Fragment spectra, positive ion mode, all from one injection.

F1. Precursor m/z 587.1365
569.1263 <100%> <C26H26NaO13+ (H2O lost)>
587.1370 <85%> <precursor>
551.1173 <29%>
479.0953 <18%>
509.1090 <17%> <C26H21O11+ (H7NaO3 lost)>
497.1040 <15%> <C23H22NaO11+ (C3H6O3 lost)>
467.0921 <14%>
533.1026 <14%>
449.0838 <11%> <C22H18NaO9+ (C4H10O5 lost)>
527.1171 <10%> <C24H24NaO12+ (C2H4O2 lost)>
437.0869 <4%>
431.0786 <3%>
377.0647 <3%> <C19H14NaO7+>
209.0808 <3%>
461.0841 <3%>
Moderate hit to Schaftoside, o1c(-c2ccc(O)cc2)cc(=O)c2c(O)c(C3OC(CO)C(O)C(O)C3O)c(O)c(C3OCC(O)C(O)C3O)c12; C26H28O14 as [M+Na]+. The formula is firmer than the structure. The isomer Isoschaftoside (O=c1cc(-c2ccc(O)cc2)oc2c(C3OC(CO)C(O)C(O)C3O)c(O)c(C3OCC(O)C(O)C3O)c(O)c12) fits about as well. Eluted at 238 s.

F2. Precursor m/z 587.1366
569.1266 <100%> <C26H26NaO13+ (H2O lost)>
587.1375 <95%> <precursor>
551.1161 <29%>
509.1045 <19%> <C24H22NaO11+ (C2H6O3 lost)>
497.1053 <18%> <C23H22NaO11+ (C3H6O3 lost)>
467.0963 <16%>
479.0956 <12%>
533.1066 <11%>
527.1174 <6%> <C24H24NaO12+ (C2H4O2 lost)>
491.0949 <6%>
449.0849 <6%>
437.0821 <5%>
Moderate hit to Schaftoside, O=c1cc(-c2ccc(O)cc2)oc2c(C3OCC(O)C(O)C3O)c(O)c(C3OC(CO)C(O)C(O)C3O)c(O)c12; C26H28O14 as [M+Na]+. The formula is firmer than the structure. Ambiguous: Isoschaftoside (O=c1cc(-c2ccc(O)cc2)oc2c(C3OC(CO)C(O)C(O)C3O)c(O)c(C3OCC(O)C(O)C3O)c(O)c12) fits too. Eluted at 237 s.

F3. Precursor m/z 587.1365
569.1266 <100%> <C26H26NaO13+ (H2O lost)>
587.1370 <88%> <precursor>
551.1169 <30%>
509.1064 <20%>
497.1054 <17%> <C23H22NaO11+ (C3H6O3 lost)>
479.0940 <15%> <C23H20NaO10+ (C3H8O4 lost)>
467.0949 <14%> <C22H20NaO10+ (C4H8O4 lost)>
533.1050 <13%>
437.0854 <8%>
449.0841 <7%> <C22H18NaO9+ (C4H10O5 lost)>
491.0938 <6%>
527.1138 <6%> <C24H24NaO12+ (C2H4O2 lost)>
209.0812 <4%>
419.0718 <4%>
245.1380 <4%>
461.0842 <3%>
C26H28O14, [M+Na]+: Schaftoside or an isomer (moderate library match). O=c1cc(-c2ccc(O)cc2)oc2c(C3OCC(O)C(O)C3O)c(O)c(C3OC(CO)C(O)C(O)C3O)c(O)c12 Ambiguous: Isoschaftoside (O=c1cc(-c2ccc(O)cc2)oc2c(C3OC(CO)C(O)C(O)C3O)c(O)c(C3OCC(O)C(O)C3O)c(O)c12) fits too. Eluted at 236 s.

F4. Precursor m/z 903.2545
177.0546 <100%> <C10H9O3+>
147.0442 <25%> <C9H7O2+>
339.1065 <21%> <C16H19O8+>
621.1586 <18%> <C32H29O13+>
675.1713 <17%> <C35H31O14+>
585.1367 <16%> <C32H25O11+>
555.1323 <15%> <C24H27O15+>
651.1707 <12%> <C33H31O14+>
603.1495 <10%> <C32H27O12+>
391.0814 <9%> <C22H15O7+>
337.0720 <9%> <C19H13O6+>
313.0706 <9%> <C17H13O6+>
379.0808 <9%> <C21H15O7+>
367.0800 <8%> <C20H15O7+>
501.1183 <8%> <C28H21O9+>
531.1318 <8%>
145.0283 <8%> <C9H5O2+>
705.1837 <6%> <C36H33O15+ (C6H14O7 lost)>
385.0911 <6%> <C20H17O8+>
321.0972 <5%> <C16H17O7+>
219.0655 <5%> <C12H11O4+>
567.1276 <5%>
483.1066 <5%> <C28H19O8+>
283.0597 <5%> <C16H11O5+>
295.0594 <5%> <C17H11O5+>
513.1190 <4%> <C29H21O9+>
307.0591 <4%> <C18H11O5+>
481.1173 <4%> <C18H25O15+>
765.1956 <4%>
325.0699 <4%>
309.0983 <4%>
723.1832 <4%>
783.2080 <4%>
361.0712 <4%>
397.0847 <3%>
427.1066 <3%>
C42H47O22+; most likely C42H46O22 as [M+H]+. No structure assigned. Class: Flavonoids. Estimated probability 0.94. Eluted at 237 s.

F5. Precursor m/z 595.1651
457.1129 <100%> <C23H21O10+ (C4H10O5 lost)>
409.0914 <88%>
379.0810 <85%>
427.1027 <75%> <C22H19O9+ (C5H12O6 lost)>
325.0704 <66%> <C18H13O6+>
439.1022 <56%>
421.0920 <47%>
355.0809 <46%> <C19H15O7+>
481.1127 <46%> <C25H21O10+ (C2H10O5 lost)>
337.0702 <45%> <C19H13O6+>
541.1340 <37%> <C27H25O12+ (3 H2O lost)>
523.1238 <36%> <C27H23O11+ (H8O4 lost)>
391.0806 <30%>
559.1442 <29%> <C27H27O13+ (2 H2O lost)>
499.1227 <29%> <C25H23O11+ (C2H8O4 lost)>
511.1230 <26%> <C26H23O11+ (CH8O4 lost)>
403.0807 <24%>
475.1230 <23%>
349.0707 <21%>
463.1012 <19%> <C25H19O9+ (C2H12O6 lost)>
307.0598 <19%> <C18H11O5+>
295.0599 <18%> <C17H11O5+>
505.1130 <18%> <C27H21O10+ (H10O5 lost)>
271.0603 <14%>
445.1031 <13%>
577.1552 <13%>
487.1135 <12%>
433.0990 <12%>
529.1353 <12%>
367.0805 <11%> <C20H15O7+>
451.1023 <8%>
361.0704 <8%>
493.1110 <8%> <C26H21O10+ (CH10O5 lost)>
469.1120 <8%>
313.0708 <6%> <C17H13O6+>
385.0881 <5%>
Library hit: Vicenin 2; C27H30O15; [M+H]+; O=c1cc(-c2ccc(O)cc2)oc2c(C3OC(CO)C(O)C(O)C3O)c(O)c(C3OC(CO)C(O)C(O)C3O)c(O)c12. Eluted at 237 s.

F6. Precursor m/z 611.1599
287.0546 <100%> <C15H11O6+>
449.1077 <54%> <C21H21O11+ (C6H10O5 lost)>
473.1078 <52%> <C23H21O11+ (C4H10O5 lost)>
341.0646 <37%> <C18H13O7+>
395.0764 <37%>
443.0968 <36%> <C22H19O10+ (C5H12O6 lost)>
353.0648 <33%> <C19H13O7+>
425.0853 <32%>
455.0978 <28%>
497.1071 <24%> <C25H21O11+ (C2H10O5 lost)>
407.0771 <24%>
437.0847 <21%>
539.1171 <21%> <C27H23O12+ (H8O4 lost)>
575.1391 <20%> <C27H27O14+ (2 H2O lost)>
557.1270 <18%> <C27H25O13+ (3 H2O lost)>
311.0547 <17%> <C17H11O6+>
371.0764 <16%> <C19H15O8+>
329.0653 <15%> <C17H13O7+>
527.1168 <14%> <C26H23O12+ (CH8O4 lost)>
419.0750 <14%>
365.0639 <13%>
323.0540 <13%> <C18H11O6+>
491.1181 <12%> <C23H23O12+ (C4H8O4 lost)>
431.0951 <12%>
383.0769 <8%> <C20H15O8+>
299.0540 <8%> <C16H11O6+>
515.1188 <7%> <C25H23O12+ (C2H8O4 lost)>
479.0944 <7%>
377.0655 <7%>
521.1061 <7%> <C27H21O11+ (H10O5 lost)>
379.0798 <7%>
461.0946 <6%> <C18H21O14+ (C9H10O2 lost)>
503.0987 <6%>
413.0845 <6%>
593.1502 <5%> <C27H29O15+ (H2O lost)>
409.0927 <5%>
The ion is C27H31O16+. Estimated probability 1.00. Eluted at 236 s.

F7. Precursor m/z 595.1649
457.1127 <100%> <C23H21O10+ (C4H10O5 lost)>
409.0913 <100%>
427.1022 <94%> <C22H19O9+ (C5H12O6 lost)>
379.0812 <66%>
325.0705 <56%> <C18H13O6+>
439.1022 <56%>
481.1122 <54%> <C25H21O10+ (C2H10O5 lost)>
541.1345 <47%> <C27H25O12+ (3 H2O lost)>
355.0810 <46%> <C19H15O7+>
499.1236 <42%> <C25H23O11+ (C2H8O4 lost)>
421.0912 <41%>
523.1229 <38%> <C27H23O11+ (H8O4 lost)>
559.1444 <38%> <C27H27O13+ (2 H2O lost)>
337.0704 <36%> <C19H13O6+>
475.1210 <31%>
511.1224 <30%> <C26H23O11+ (CH8O4 lost)>
391.0807 <28%>
463.1020 <25%> <C25H19O9+ (C2H12O6 lost)>
367.0807 <23%> <C20H15O7+>
505.1124 <22%> <C27H21O10+ (H10O5 lost)>
403.0817 <20%>
487.1182 <20%>
349.0697 <19%>
445.1124 <18%>
577.1545 <18%>
529.1333 <17%>
451.1015 <16%>
307.0596 <15%> <C18H11O5+>
469.1125 <14%>
433.0943 <14%>
295.0601 <14%> <C17H11O5+>
313.0704 <12%> <C17H13O6+>
397.0934 <8%>
385.0941 <8%>
361.0697 <7%>
493.1119 <7%> <C26H21O10+ (CH10O5 lost)>
Neutral formula C27H30O15 ([M+H]+); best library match Vicenin 2, SMILES O=c1cc(-c2ccc(O)cc2)oc2c(C3OC(CO)C(O)C(O)C3O)c(O)c(C3OC(CO)C(O)C(O)C3O)c(O)c12. The spectrum does not separate it from 5,7-dihydroxy-3-(4-hydroxyphenyl)-6,8-bis[3,4,5-trihydroxy-6-(hydroxymethyl)oxan-2-yl]chromen-4-one (O=c1c(-c2ccc(O)cc2)coc2c(C3OC(CO)C(O)C(O)C3O)c(O)c(C3OC(CO)C(O)C(O)C3O)c(O)c12). Eluted at 236 s.

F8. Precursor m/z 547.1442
379.0812 <100%> <C21H15O7+ (C5H12O6 lost)>
397.0914 <89%> <C21H17O8+ (C5H10O5 lost)>
451.1024 <65%> <C24H19O9+ (C2H8O4 lost)>
469.1128 <58%> <C24H21O10+ (C2H6O3 lost)>
529.1334 <49%> <C26H25O12+ (H2O lost)>
511.1237 <45%> <C26H23O11+ (2 H2O lost)>
409.0915 <45%> <C22H17O8+ (C4H10O5 lost)>
481.1128 <45%> <C25H21O10+ (CH6O3 lost)>
433.0921 <44%> <C24H17O8+ (C2H10O5 lost)>
493.1125 <41%> <C26H21O10+ (3 H2O lost)>
457.1116 <35%> <C23H21O10+ (C3H6O3 lost)>
325.0700 <31%> <C18H13O6+>
499.1235 <30%> <C25H23O11+ (CH4O2 lost)>
349.0699 <29%> <C20H13O6+ (C6H14O7 lost)>
427.1036 <26%> <C22H19O9+ (C4H8O4 lost)>
391.0809 <26%>
547.1398 <24%> <precursor>
403.0811 <24%> <C23H15O7+ (C3H12O6 lost)>
421.0919 <20%> <C23H17O8+ (C3H10O5 lost)>
475.1014 <20%> <C26H19O9+ (H8O4 lost)>
439.1017 <19%> <C23H19O9+ (C3H8O4 lost)>
337.0686 <19%>
415.1020 <18%> <C21H19O9+ (C5H8O4 lost)>
295.0606 <16%> <C17H11O5+>
463.1023 <15%> <C25H19O9+ (CH8O4 lost)>
445.0905 <14%> <C25H17O8+ (CH10O5 lost)>
307.0599 <11%> <C18H11O5+>
367.0809 <10%> <C20H15O7+ (C6H12O6 lost)>
361.0716 <8%>
283.0602 <5%> <C16H11O5+>
375.0863 <5%>
363.0860 <4%> <C21H15O6+ (C5H12O7 lost)>
373.0714 <4%>
451.1654 <3%>
330.7026 <3%>
The ion is C26H27O13+. Estimated probability 1.00. Eluted at 237 s.

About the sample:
Sample origin: Apios americana
Mass spectrometer: Orbitrap Fusion
Study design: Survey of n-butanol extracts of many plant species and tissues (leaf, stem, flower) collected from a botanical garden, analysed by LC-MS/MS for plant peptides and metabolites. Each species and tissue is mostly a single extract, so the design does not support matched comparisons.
Setting: botanical garden, adult live plants
Title: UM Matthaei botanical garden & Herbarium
Keywords: Plant peptides
